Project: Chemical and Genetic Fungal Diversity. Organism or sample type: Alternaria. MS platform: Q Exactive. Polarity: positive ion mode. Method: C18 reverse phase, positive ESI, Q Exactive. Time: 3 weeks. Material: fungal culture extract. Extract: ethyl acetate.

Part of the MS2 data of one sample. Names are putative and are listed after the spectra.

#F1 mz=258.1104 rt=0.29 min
LARGE: 258.1100 [C8H21NO6P+ precursor],140.0683,104.1071 [C5H14NO+]
SMALL: 184.0735 [C5H15NO4P+ loss of C3H6O2],171.0629,144.1020 [C7H14NO2+],141.0719,124.9999 [C2H6O4P+],105.1104,86.0965 [C5H12N+]
#F2 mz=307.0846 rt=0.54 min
LARGE: 307.0858 [C12H19O7S+ precursor],181.0861 [C10H13O3+],139.0391 [C7H7O3+],135.0807 [C9H11O+],115.0755 [C6H11O2+],107.0492 [C7H7O+],97.0649 [C6H9O+],79.0543 [C6H7+],69.0701 [C5H9+]
SMALL: 163.0755 [C10H11O2+]
#F3 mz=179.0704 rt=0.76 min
LARGE: 179.0703 [C10H11O3+ precursor],161.0597 [C10H9O2+ loss of H2O],135.0441 [C8H7O2+ loss of C2H4O],133.0648 [C9H9O+ loss of CH2O2],107.0491 [C7H7O+ loss of C3H4O2],105.0699 [C8H9+ loss of C2H2O3],95.0492 [C6H7O+ loss of C4H4O2]
SMALL: 151.0754 [C9H11O2+ loss of CO],137.0598,119.0492
#F4 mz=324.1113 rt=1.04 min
LARGE: 199.0966 [C10H15O4+],181.0859 [C10H13O3+],115.0754 [C6H11O2+],97.0649 [C6H9O+],69.0700 [C5H9+]
SMALL: 135.0806 [C9H11O+],86.0600 [C4H8NO+],85.0648 [C5H9O+],85.0285 [C4H5O2+],79.0542 [C6H7+]
#F5 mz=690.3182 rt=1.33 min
LARGE: 690.3194 [C33H46ClFN7O6+ precursor],662.3224 [C32H46ClFN7O5+ loss of CO],178.1338 [C10H16N3+]
SMALL: 673.2939 [C33H43ClFN6O6+ loss of NH3],672.3044,275.1497,246.1602 [C14H20N3O+],185.0920,157.0971 [C7H13N2O2+],86.0601 [C4H8NO+]

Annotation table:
F1 (258.1104): Composition C8H21NO6P+; not identified further. Likely class: Glycerophospholipids.
F2 (307.0846): Best formula C12H18O7S as [M+H]+; not identified further.
F3 (179.0704): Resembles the [M+H-H2O]+ spectrum of Caffeic acid (O=C(O)C=Cc1ccc(O)c(O)c1, m/z 163.0390); the precursor differs by +CH4. 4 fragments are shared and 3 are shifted. Ion formula C10H11O3+. The link is tentative.
F4 (324.1113): Precursor ion composition C12H22NO7S+; no structure assigned.
F5 (690.3182): C33H46ClFN7O6+ fits the precursor and fragments; [M+H]+ of C33H45ClFN7O6. Structure not assigned.
